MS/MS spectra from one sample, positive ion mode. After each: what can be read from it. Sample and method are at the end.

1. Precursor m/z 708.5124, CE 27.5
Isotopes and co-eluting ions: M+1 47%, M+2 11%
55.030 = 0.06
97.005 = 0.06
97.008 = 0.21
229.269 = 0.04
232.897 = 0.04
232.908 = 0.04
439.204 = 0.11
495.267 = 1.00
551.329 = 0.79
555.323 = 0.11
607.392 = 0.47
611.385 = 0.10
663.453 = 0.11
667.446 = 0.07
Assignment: Not annotated. Retention time: 860 s.

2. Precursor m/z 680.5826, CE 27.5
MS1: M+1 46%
67.055 = 0.24 C5H7+
71.050 = 0.42 C4H7O+
81.071 = 0.36 C6H9+
83.086 = 0.26 C6H11+
95.086 = 0.46 C7H11+
109.102 = 0.26 C8H13+
121.102 = 0.21 C9H13+
381.301 = 0.37 C23H41O4+
383.316 = 0.64 C23H43O4+
407.316 = 1.00 C25H43O4+
409.332 = 0.72 C25H45O4+
495.267 = 0.58
551.329 = 0.43
575.504 = 0.61 C37H67O4+ (loss of C4H11NO2)
Assignment: Level 3: TG 38:2 | C41H74O6 | [M+NH4]+. Retention time: 850 s.

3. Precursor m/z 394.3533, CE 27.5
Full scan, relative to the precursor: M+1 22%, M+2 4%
57.071 = 0.09 C4H9+
71.086 = 0.06 C5H11+
80.949 = 0.08
89.060 = 1.00
97.007 = 0.09
102.083 = 0.05
107.071 = 0.15 C4H11O3+
121.123 = 0.06
133.086 = 0.65
149.118 = 0.06 C7H17O3+
151.097 = 0.15 C6H15O4+
177.112 = 0.07
195.123 = 0.99 C8H19O5+ (loss of C13H29N)
394.348 = 0.16
Assignment: Ion C21H48NO5+, likely [M+NH4]+ of C21H44O5; structure open. Confidence 0.96. Retention time: 876 s.
Ranked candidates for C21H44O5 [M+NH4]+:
- 2-[2-[2-(2-tridecoxyethoxy)ethoxy]ethoxy]ethanol, CCCCCCCCCCCCCOCCOCCOCCOCCO: 0.13
- 2-[2-[2-(2-tridecan-7-yloxyethoxy)ethoxy]ethoxy]ethanol, CCCCCCC(CCCCCC)OCCOCCOCCOCCO: 0.06
- CCCCCCCCCCCC(C)OCCOCCOCCOCCO (in silico): 0.04
- not listed: 0.77

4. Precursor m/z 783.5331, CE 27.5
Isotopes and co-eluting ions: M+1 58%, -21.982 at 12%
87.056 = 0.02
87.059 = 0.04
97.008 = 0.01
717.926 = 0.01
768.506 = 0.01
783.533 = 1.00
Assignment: Unknown. Retention time: 869 s.

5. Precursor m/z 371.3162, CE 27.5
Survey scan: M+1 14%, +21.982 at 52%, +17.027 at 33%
57.071 = 0.22 C4H9+
71.086 = 0.36 C5H11+
91.058 = 0.21
97.006 = 0.20
97.009 = 0.14
101.060 = 0.39 C5H9O2+
111.044 = 0.29 C6H7O2+
129.055 = 0.91 C6H9O3+
147.065 = 1.00 C6H11O4+
171.102 = 0.19
189.112 = 0.09
231.160 = 0.08
285.010 = 0.10
329.084 = 0.14
Assignment: Level 3: C22H42O4 | [M+H]+ | Di(2-ethylhexyl) adipate or isomer | O=C(CCCCC(=O)OCC(CC)CCCC)OCC(CC)CCCC. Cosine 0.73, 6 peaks. Retention time: 871 s.

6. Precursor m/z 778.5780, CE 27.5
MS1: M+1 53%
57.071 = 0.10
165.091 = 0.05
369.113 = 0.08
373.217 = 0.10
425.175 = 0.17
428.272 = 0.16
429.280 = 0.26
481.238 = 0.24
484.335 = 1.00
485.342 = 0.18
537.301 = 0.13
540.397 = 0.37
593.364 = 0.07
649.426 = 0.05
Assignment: Unassigned. Retention time: 869 s.

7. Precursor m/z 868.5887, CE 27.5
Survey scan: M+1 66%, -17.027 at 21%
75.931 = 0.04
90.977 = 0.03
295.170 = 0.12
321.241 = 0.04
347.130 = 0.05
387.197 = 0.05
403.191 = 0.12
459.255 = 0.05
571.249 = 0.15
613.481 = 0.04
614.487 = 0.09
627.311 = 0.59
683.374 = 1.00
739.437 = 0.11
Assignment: Not annotated. Retention time: 865 s.

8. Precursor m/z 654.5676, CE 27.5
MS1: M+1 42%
57.071 = 0.14 C4H9+
71.050 = 0.36 C4H7O+
71.086 = 0.14 C5H11+
81.071 = 0.18 C6H9+
83.086 = 0.18 C6H11+
89.060 = 0.12
95.086 = 0.24 C7H11+
97.102 = 0.14 C7H13+
109.102 = 0.15 C8H13+
121.102 = 0.11 C9H13+
237.222 = 0.17 C16H29O+
381.301 = 1.00 C23H41O4+
383.316 = 0.71 C23H43O4+
549.489 = 0.48 C35H65O4+ (loss of C4H11NO2)
Assignment: Ion C39H76NO6+, likely [M+NH4]+ of C39H72O6; structure open. Likely class: Glycerolipids. Confidence 0.98. Retention time: 866 s.

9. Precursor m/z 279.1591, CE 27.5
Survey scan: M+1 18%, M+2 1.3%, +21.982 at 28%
57.071 = 0.21 C4H9+
87.045 = 0.01
97.008 = 0.01
101.060 = 0.02
149.024 = 1.00 C8H5O3+ (loss of C8H18O)
167.034 = 0.06 C8H7O4+ (loss of C8H16)
191.071 = 0.16 C11H11O3+ (loss of C5H12O)
209.081 = 0.20 C11H13O4+ (loss of C5H10)
Assignment: Ion C16H23O4+, likely [M+H]+ of C16H22O4; structure open. Confidence 0.96. Retention time: 844 s.
Ranked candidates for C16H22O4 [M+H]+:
- 2-O-pentan-2-yl 1-O-propyl benzene-1,2-dicarboxylate, CCCOC(=O)c1ccccc1C(=O)OC(C)CCC: 0.06
- Dibutyl phthalate, CCCCOC(=O)c1ccccc1C(=O)OCCCC: 0.04
- Diisobutyl phthalate, CC(C)COC(=O)c1ccccc1C(=O)OCC(C)C: 0.03
- not listed: 0.87

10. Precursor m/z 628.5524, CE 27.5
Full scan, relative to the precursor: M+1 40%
57.071 = 0.15 C4H9+
71.050 = 0.11 C4H7O+
71.086 = 0.15 C5H11+
81.071 = 0.10 C6H9+
83.086 = 0.10 C6H11+
85.102 = 0.11 C6H13+
89.060 = 0.11
95.086 = 0.17 C7H11+
97.008 = 0.10
109.102 = 0.12 C8H13+
239.237 = 0.09 C16H31O+
355.285 = 1.00 C21H39O4+
383.316 = 0.24 C23H43O4+
523.473 = 0.21 C33H63O4+ (loss of C4H11NO2)
Assignment: Ion C37H74NO6+, likely [M+NH4]+ of C37H70O6; structure open. Confidence 0.99. Retention time: 858 s.

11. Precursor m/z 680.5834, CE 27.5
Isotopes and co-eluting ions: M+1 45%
57.071 = 0.23 C4H9+
71.050 = 0.35 C4H7O+
81.071 = 0.40 C6H9+
95.086 = 0.52 C7H11+
97.102 = 0.22 C7H13+
109.102 = 0.27 C8H13+
381.300 = 0.20 C23H41O4+
383.316 = 0.86 C23H43O4+
407.316 = 1.00 C25H43O4+
409.332 = 0.60 C25H45O4+
495.267 = 0.74
551.330 = 0.69
575.504 = 0.58 C37H67O4+ (loss of C4H11NO2)
607.391 = 0.34
Assignment: Level 3: TG 38:2 | C41H74O6 | [M+NH4]+. Retention time: 861 s.

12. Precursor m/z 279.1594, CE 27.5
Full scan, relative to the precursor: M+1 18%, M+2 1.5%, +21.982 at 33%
57.071 = 0.20 C4H9+
87.045 = 0.02
101.060 = 0.02
149.024 = 1.00 C8H5O3+ (loss of C8H18O)
167.034 = 0.06 C8H7O4+ (loss of C8H16)
191.071 = 0.15 C11H11O3+ (loss of C5H12O)
209.081 = 0.21 C11H13O4+ (loss of C5H10)
Assignment: Ion C16H23O4+, likely [M+H]+ of C16H22O4; structure open. Confidence 0.96. Retention time: 877 s.
Ranked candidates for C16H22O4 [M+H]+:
- 2-O-pentan-2-yl 1-O-propyl benzene-1,2-dicarboxylate, CCCOC(=O)c1ccccc1C(=O)OC(C)CCC: 0.06
- Dibutyl phthalate, CCCCOC(=O)c1ccccc1C(=O)OCCCC: 0.04
- Diisobutyl phthalate, CC(C)COC(=O)c1ccccc1C(=O)OCC(C)C: 0.03
- not listed: 0.87

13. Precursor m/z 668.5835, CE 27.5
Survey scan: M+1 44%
57.071 = 0.35 C4H9+
71.086 = 0.28 C5H11+
81.071 = 0.28 C6H9+
83.086 = 0.30 C6H11+
85.066 = 0.22 C5H9O+
95.086 = 0.31 C7H11+
381.300 = 0.24 C23H41O4+
395.317 = 1.00 C24H43O4+
397.332 = 0.69 C24H45O4+
409.331 = 0.43 C25H45O4+
425.363 = 0.25 C26H49O4+
521.458 = 0.42 C33H61O4+ (loss of C7H17NO2)
535.474 = 0.27 C34H63O4+ (loss of C6H15NO2)
549.488 = 0.22 C35H65O4+ (loss of C5H13NO2)
Assignment: triacylglycerol; TG 37:1; C40H74O6; [M+NH4]+. Retention time: 862 s.

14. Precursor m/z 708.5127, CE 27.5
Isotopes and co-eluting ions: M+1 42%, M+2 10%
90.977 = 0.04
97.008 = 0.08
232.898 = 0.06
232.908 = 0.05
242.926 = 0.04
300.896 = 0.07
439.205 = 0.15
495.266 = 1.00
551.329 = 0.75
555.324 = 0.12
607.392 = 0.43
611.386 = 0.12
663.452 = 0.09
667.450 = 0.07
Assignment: No annotation. Retention time: 870 s.

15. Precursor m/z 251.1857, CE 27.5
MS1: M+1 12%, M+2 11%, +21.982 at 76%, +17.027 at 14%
57.034 = 0.07 C3H5O+ (loss of C9H22O4)
59.050 = 1.00 C3H7O+ (loss of C9H20O4)
83.086 = 0.04 C6H11+ (loss of C6H16O5)
89.060 = 0.08 C4H9O2+ (loss of C8H18O3)
95.050 = 0.04
98.985 = 0.56
101.097 = 0.32 C6H13O+ (loss of C6H14O4)
117.091 = 0.18 C6H13O2+ (loss of C6H14O3)
137.096 = 0.04
149.024 = 0.10
153.070 = 0.05
159.042 = 0.16
191.105 = 0.04
233.037 = 0.05
Assignment: Ion C12H27O5+, likely [M+H]+ of C12H26O5; structure open. Confidence 0.98. Retention time: 880 s.
Ranked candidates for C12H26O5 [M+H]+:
- Tetrapropylene glycol, CC(O)COC(C)COC(C)COC(C)CO: 0.31
- 1-[2-[2-(2-hydroxypropoxy)propoxy]propoxy]propan-2-ol, CC(O)COCC(C)OCC(C)OCC(C)O: 0.06
- 3-[3-[3-(3-hydroxypropoxy)propoxy]propoxy]propan-1-ol, OCCCOCCCOCCCOCCCO: 0.05
- CC(O)COC(C)COCC(C)OCC(C)O: 0.03
- not listed: 0.55

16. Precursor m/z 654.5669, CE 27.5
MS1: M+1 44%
57.071 = 0.12 C4H9+
71.050 = 0.31 C4H7O+
71.086 = 0.14 C5H11+
81.071 = 0.17 C6H9+
83.086 = 0.16 C6H11+
89.060 = 0.12
95.086 = 0.22 C7H11+
97.102 = 0.11 C7H13+
109.102 = 0.14 C8H13+
121.102 = 0.11 C9H13+
237.222 = 0.17 C16H29O+
381.301 = 1.00 C23H41O4+
383.316 = 0.60 C23H43O4+
549.489 = 0.44 C35H65O4+ (loss of C4H11NO2)
Assignment: Ion C39H76NO6+, likely [M+NH4]+ of C39H72O6; structure open. Likely class: Glycerolipids. Confidence 0.98. Retention time: 855 s.

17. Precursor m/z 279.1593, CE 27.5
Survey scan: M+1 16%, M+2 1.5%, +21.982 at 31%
57.071 = 0.21 C4H9+
87.045 = 0.01
101.060 = 0.02
149.024 = 1.00 C8H5O3+ (loss of C8H18O)
167.034 = 0.05 C8H7O4+ (loss of C8H16)
191.071 = 0.14 C11H11O3+ (loss of C5H12O)
209.081 = 0.21 C11H13O4+ (loss of C5H10)
Assignment: Ion C16H23O4+, likely [M+H]+ of C16H22O4; structure open. Confidence 0.96. Retention time: 856 s.
Ranked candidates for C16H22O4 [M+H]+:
- 2-O-pentan-2-yl 1-O-propyl benzene-1,2-dicarboxylate, CCCOC(=O)c1ccccc1C(=O)OC(C)CCC: 0.06
- Dibutyl phthalate, CCCCOC(=O)c1ccccc1C(=O)OCCCC: 0.04
- Diisobutyl phthalate, CC(C)COC(=O)c1ccccc1C(=O)OCC(C)C: 0.03
- not listed: 0.87

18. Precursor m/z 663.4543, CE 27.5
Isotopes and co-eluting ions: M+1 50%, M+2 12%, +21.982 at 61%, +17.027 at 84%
55.028 = 0.02
55.030 = 0.04
57.071 = 0.03
97.005 = 0.02
97.008 = 0.05
226.952 = 0.01
383.142 = 0.04 C22H24O4P+
439.204 = 0.27 C26H32O4P+
495.267 = 1.00 C30H40O4P+ (loss of C12H24)
499.262 = 0.02
551.329 = 0.34 C34H48O4P+ (loss of C8H16)
555.325 = 0.09
607.392 = 0.09 C38H56O4P+ (loss of C4H8)
611.386 = 0.05
Assignment: Neutral formula C42H63O4P ([M+H]+); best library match Tris(2,4-di-tert-butylphenyl)phosphate, SMILES CC(C)(C)c1ccc(OP(=O)(Oc2ccc(C(C)(C)C)cc2C(C)(C)C)Oc2ccc(C(C)(C)C)cc2C(C)(C)C)c(C(C)(C)C)c1. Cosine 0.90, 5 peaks. Retention time: 859 s.

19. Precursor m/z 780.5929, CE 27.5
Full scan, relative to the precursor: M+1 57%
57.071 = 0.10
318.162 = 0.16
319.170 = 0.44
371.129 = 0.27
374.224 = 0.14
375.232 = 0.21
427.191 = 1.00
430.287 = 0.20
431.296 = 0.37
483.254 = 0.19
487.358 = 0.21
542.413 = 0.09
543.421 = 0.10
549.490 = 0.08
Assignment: Unknown. Retention time: 853 s.

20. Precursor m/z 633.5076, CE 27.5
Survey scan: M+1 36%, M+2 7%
57.071 = 0.10 C4H9+
88.113 = 0.08
95.086 = 0.08 C7H11+
97.005 = 0.13
97.009 = 0.31
218.920 = 0.08
228.736 = 0.10
355.285 = 0.34
377.267 = 0.21 C21H38NaO4+
383.315 = 0.09 C21H44NaO4+
523.473 = 0.16
545.455 = 0.08 C33H62NaO4+ (loss of C4H8O2)
551.503 = 0.21
633.508 = 1.00 C37H70NaO6+ precursor
Assignment: Ion C37H70NaO6+, likely [M+Na]+ of C37H70O6; structure open. Confidence 0.99. Retention time: 862 s.

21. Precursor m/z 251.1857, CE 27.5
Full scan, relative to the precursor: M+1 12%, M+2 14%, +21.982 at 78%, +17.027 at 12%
57.034 = 0.08 C3H5O+ (loss of C9H22O4)
59.050 = 1.00 C3H7O+ (loss of C9H20O4)
83.086 = 0.05 C6H11+ (loss of C6H16O5)
89.060 = 0.08 C4H9O2+ (loss of C8H18O3)
98.985 = 0.64
101.097 = 0.35 C6H13O+ (loss of C6H14O4)
117.091 = 0.21 C6H13O2+ (loss of C6H14O3)
137.096 = 0.05 C9H13O+ (loss of C3H14O4)
149.024 = 0.09
153.070 = 0.07
159.042 = 0.17
191.104 = 0.05
233.037 = 0.05
233.191 = 0.05
Assignment: Ion C12H27O5+, likely [M+H]+ of C12H26O5; structure open. Confidence 0.98. Retention time: 869 s.
Ranked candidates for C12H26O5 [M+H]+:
- Tetrapropylene glycol, CC(O)COC(C)COC(C)COC(C)CO: 0.31
- 1-[2-[2-(2-hydroxypropoxy)propoxy]propoxy]propan-2-ol, CC(O)COCC(C)OCC(C)OCC(C)O: 0.06
- 3-[3-[3-(3-hydroxypropoxy)propoxy]propoxy]propan-1-ol, OCCCOCCCOCCCOCCCO: 0.05
- CC(O)COC(C)COCC(C)OCC(C)O: 0.03
- not listed: 0.55

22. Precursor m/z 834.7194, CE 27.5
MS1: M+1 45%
74.097 = 0.37
81.071 = 0.44 C6H9+
83.086 = 0.36 C6H11+
95.086 = 0.47 C7H11+
97.007 = 0.36
97.102 = 0.33 C7H13+
109.102 = 0.37 C8H13+
135.117 = 0.35 C10H15+
237.222 = 0.33 C16H29O+
521.458 = 0.43 C33H61O4+
547.473 = 0.59 C35H63O4+
549.489 = 0.48 C35H65O4+
561.452 = 0.33 C35H61O5+
563.468 = 1.00 C35H63O5+
Assignment: Ion formula C51H96NO7+; adduct and structure open. Confidence 0.91. Retention time: 872 s.

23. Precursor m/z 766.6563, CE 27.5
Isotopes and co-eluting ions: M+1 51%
57.071 = 0.12 C4H9+
67.055 = 0.21 C5H7+
81.071 = 0.23 C6H9+
83.086 = 0.18 C6H11+
95.086 = 0.26 C7H11+
102.128 = 0.48
103.132 = 0.12
109.102 = 0.61 C8H13+
135.117 = 0.16 C10H15+
173.117 = 0.31 C9H17O3+
265.253 = 0.16 C18H33O+
467.373 = 0.67 C28H51O5+
493.390 = 1.00 C30H53O5+
577.520 = 0.66 C37H69O4+ (loss of C9H19NO3)
Assignment: Ion formula C46H88NO7+; adduct and structure open. Confidence 1.00. Retention time: 849 s.

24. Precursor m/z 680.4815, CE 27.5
71.050 = 0.36 C4H7O+
81.071 = 0.32 C6H9+
83.086 = 0.23 C6H11+
95.086 = 0.38 C7H11+
109.102 = 0.24 C8H13+
123.117 = 0.21 C9H15+
381.300 = 0.23
383.316 = 0.76
407.316 = 0.90
409.332 = 0.56
495.267 = 1.00 C30H40O4P+ (loss of C12H27N)
551.329 = 0.88 C34H48O4P+ (loss of C8H19N)
575.504 = 0.54
607.391 = 0.38 C38H56O4P+ (loss of C4H11N)
Assignment: Ion formula C42H67NO4P+; adduct and structure open. Another ion of the same compound would help confirm this. Confidence 0.92. Retention time: 864 s.

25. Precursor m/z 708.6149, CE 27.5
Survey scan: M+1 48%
57.071 = 0.25 C4H9+
81.071 = 0.16 C6H9+
83.086 = 0.13 C6H11+
95.086 = 0.13 C7H11+
97.102 = 0.13 C7H13+
109.102 = 0.13 C8H13+
121.102 = 0.13 C9H13+
127.112 = 0.23 C8H15O+
135.117 = 0.12 C10H15+
237.222 = 0.18 C16H29O+
437.364 = 1.00 C27H49O4+
495.267 = 0.25
547.473 = 0.43 C35H63O4+ (loss of C8H19NO2)
551.330 = 0.21
Assignment: [M+NH4]+ of TG 40:2, C43H78O6 (rule-based lipid annotation). Retention time: 880 s.

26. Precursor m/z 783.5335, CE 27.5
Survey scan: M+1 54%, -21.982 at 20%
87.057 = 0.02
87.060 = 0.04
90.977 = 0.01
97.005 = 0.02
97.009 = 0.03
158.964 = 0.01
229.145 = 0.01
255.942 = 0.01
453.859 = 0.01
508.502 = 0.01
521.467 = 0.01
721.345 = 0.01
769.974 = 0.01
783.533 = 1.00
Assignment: No annotation. Retention time: 880 s.

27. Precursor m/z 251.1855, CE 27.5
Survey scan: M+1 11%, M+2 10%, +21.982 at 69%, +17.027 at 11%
57.034 = 0.07 C3H5O+ (loss of C9H22O4)
59.050 = 1.00 C3H7O+ (loss of C9H20O4)
75.045 = 0.04 C3H7O2+ (loss of C9H20O3)
83.086 = 0.08 C6H11+ (loss of C6H16O5)
89.060 = 0.09 C4H9O2+ (loss of C8H18O3)
95.050 = 0.04 C6H7O+ (loss of C6H20O4)
98.985 = 0.58
101.097 = 0.33 C6H13O+ (loss of C6H14O4)
117.091 = 0.21 C6H13O2+ (loss of C6H14O3)
137.096 = 0.04 C9H13O+ (loss of C3H14O4)
149.024 = 0.07
153.070 = 0.06
159.042 = 0.15
233.190 = 0.05
Assignment: Ion C12H27O5+, likely [M+H]+ of C12H26O5; structure open. Likely class: Organooxygen compounds. Confidence 0.98. Retention time: 848 s.
Ranked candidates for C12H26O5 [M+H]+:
- Tetrapropylene glycol, CC(O)COC(C)COC(C)COC(C)CO: 0.31
- 1-[2-[2-(2-hydroxypropoxy)propoxy]propoxy]propan-2-ol, CC(O)COCC(C)OCC(C)OCC(C)O: 0.06
- 3-[3-[3-(3-hydroxypropoxy)propoxy]propoxy]propan-1-ol, OCCCOCCCOCCCOCCCO: 0.05
- CC(O)COC(C)COCC(C)OCC(C)O: 0.03
- not listed: 0.55

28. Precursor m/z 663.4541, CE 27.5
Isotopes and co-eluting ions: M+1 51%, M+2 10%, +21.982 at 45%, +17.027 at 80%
55.028 = 0.02
55.030 = 0.05
57.071 = 0.02
90.977 = 0.02
383.141 = 0.05 C22H24O4P+
439.174 = 0.01
439.204 = 0.28 C26H32O4P+
495.267 = 1.00 C30H40O4P+ (loss of C12H24)
495.305 = 0.02
499.262 = 0.02
551.329 = 0.41 C34H48O4P+ (loss of C8H16)
555.324 = 0.13
607.392 = 0.08 C38H56O4P+ (loss of C4H8)
611.387 = 0.06
Assignment: Tris(2,4-di-tert-butylphenyl)phosphate, C42H63O4P, [M+H]+, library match (level 2). SMILES O(c1ccc(C(C)(C)C)cc1C(C)(C)C)P(=O)(Oc1ccc(C(C)(C)C)cc1C(C)(C)C)Oc1ccc(C(C)(C)C)cc1C(C)(C)C. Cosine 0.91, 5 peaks. Retention time: 849 s.

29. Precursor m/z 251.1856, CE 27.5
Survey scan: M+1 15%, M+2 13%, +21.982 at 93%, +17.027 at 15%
57.034 = 0.07 C3H5O+ (loss of C9H22O4)
59.050 = 1.00 C3H7O+ (loss of C9H20O4)
83.086 = 0.06 C6H11+ (loss of C6H16O5)
89.060 = 0.08 C4H9O2+ (loss of C8H18O3)
95.050 = 0.05 C6H7O+ (loss of C6H20O4)
97.007 = 0.05
98.985 = 0.63
101.097 = 0.34 C6H13O+ (loss of C6H14O4)
117.091 = 0.27 C6H13O2+ (loss of C6H14O3)
137.096 = 0.05 C9H13O+ (loss of C3H14O4)
149.023 = 0.07
153.070 = 0.06
159.042 = 0.17
233.037 = 0.06
Assignment: Ion C12H27O5+, likely [M+H]+ of C12H26O5; structure open. Likely class: Organooxygen compounds. Confidence 0.98. Retention time: 859 s.
Ranked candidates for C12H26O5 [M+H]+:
- Tetrapropylene glycol, CC(O)COC(C)COC(C)COC(C)CO: 0.31
- 1-[2-[2-(2-hydroxypropoxy)propoxy]propoxy]propan-2-ol, CC(O)COCC(C)OCC(C)OCC(C)O: 0.06
- 3-[3-[3-(3-hydroxypropoxy)propoxy]propoxy]propan-1-ol, OCCCOCCCOCCCOCCCO: 0.05
- CC(O)COC(C)COCC(C)OCC(C)O: 0.03
- not listed: 0.55

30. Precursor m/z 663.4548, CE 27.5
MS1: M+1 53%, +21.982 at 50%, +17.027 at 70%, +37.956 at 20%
55.030 = 0.04
57.071 = 0.03
97.006 = 0.03
97.009 = 0.03
383.142 = 0.04 C22H24O4P+
411.253 = 0.01
439.204 = 0.26 C26H32O4P+
495.267 = 1.00 C30H40O4P+ (loss of C12H24)
495.305 = 0.02
499.262 = 0.02
551.329 = 0.38 C34H48O4P+ (loss of C8H16)
555.324 = 0.11
607.391 = 0.10 C38H56O4P+ (loss of C4H8)
611.386 = 0.05
Assignment: [M+H]+, C42H63O4P, CC(C)(C)c1ccc(OP(=O)(Oc2ccc(C(C)(C)C)cc2C(C)(C)C)Oc2ccc(C(C)(C)C)cc2C(C)(C)C)c(C(C)(C)C)c1, Tris(2,4-di-tert-butylphenyl)phosphate [level 2]. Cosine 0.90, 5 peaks. Retention time: 870 s.

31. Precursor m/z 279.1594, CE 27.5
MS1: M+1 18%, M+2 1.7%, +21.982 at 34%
57.071 = 0.21 C4H9+
87.045 = 0.01
97.007 = 0.01
101.060 = 0.02
149.024 = 1.00 C8H5O3+ (loss of C8H18O)
167.034 = 0.06 C8H7O4+ (loss of C8H16)
191.071 = 0.16 C11H11O3+ (loss of C5H12O)
209.081 = 0.23 C11H13O4+ (loss of C5H10)
Assignment: Ion C16H23O4+, likely [M+H]+ of C16H22O4; structure open. Likely class: Benzene and substituted derivatives. Confidence 0.96. Retention time: 866 s.
Ranked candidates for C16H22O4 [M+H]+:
- 2-O-pentan-2-yl 1-O-propyl benzene-1,2-dicarboxylate, CCCOC(=O)c1ccccc1C(=O)OC(C)CCC: 0.06
- Dibutyl phthalate, CCCCOC(=O)c1ccccc1C(=O)OCCCC: 0.04
- Diisobutyl phthalate, CC(C)COC(=O)c1ccccc1C(=O)OCC(C)C: 0.03
- not listed: 0.87

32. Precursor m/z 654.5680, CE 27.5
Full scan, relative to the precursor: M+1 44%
57.071 = 0.10 C4H9+
69.071 = 0.09 C5H9+
71.050 = 0.28 C4H7O+
71.086 = 0.10 C5H11+
81.071 = 0.14 C6H9+
83.086 = 0.12 C6H11+
89.060 = 0.10
95.086 = 0.22 C7H11+
97.102 = 0.10 C7H13+
123.117 = 0.09 C9H15+
237.222 = 0.12 C16H29O+
381.301 = 1.00 C23H41O4+
383.316 = 0.60 C23H43O4+
549.489 = 0.40 C35H65O4+ (loss of C4H11NO2)
Assignment: Ion C39H76NO6+, likely [M+NH4]+ of C39H72O6; structure open. Likely class: Glycerolipids. Confidence 0.98. Retention time: 877 s.

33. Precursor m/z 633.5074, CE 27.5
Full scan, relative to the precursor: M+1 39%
57.071 = 0.11 C4H9+
71.050 = 0.07 C4H7O+
71.086 = 0.12 C5H11+
81.071 = 0.05 C6H9+
95.086 = 0.05 C7H11+
97.007 = 0.18
109.102 = 0.05 C8H13+
355.285 = 0.33
377.267 = 0.22 C21H38NaO4+
383.316 = 0.21
405.298 = 0.13 C23H42NaO4+
523.473 = 0.30
545.455 = 0.17 C33H62NaO4+ (loss of C4H8O2)
633.508 = 1.00 C37H70NaO6+ precursor
Assignment: Ion C37H70NaO6+, likely [M+Na]+ of C37H70O6; structure open. Confidence 0.97. Retention time: 850 s.

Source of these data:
Source: Homo sapiens
Acquired on: Thermo Q Exactive Orbitrap
Study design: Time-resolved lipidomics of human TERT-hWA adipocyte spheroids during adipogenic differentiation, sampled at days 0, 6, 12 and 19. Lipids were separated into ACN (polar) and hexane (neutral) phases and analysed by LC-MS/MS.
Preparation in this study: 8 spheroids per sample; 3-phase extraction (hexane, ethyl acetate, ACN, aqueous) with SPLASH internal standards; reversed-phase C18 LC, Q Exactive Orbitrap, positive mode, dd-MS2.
Run details: time: day 12; strain: TERT-hWA; material: Adipocyte spheroids; extract: hexane phase; method: hexane phase; reversed phase C18; positive mode; treatment: adipogenic differentiation cocktail
Data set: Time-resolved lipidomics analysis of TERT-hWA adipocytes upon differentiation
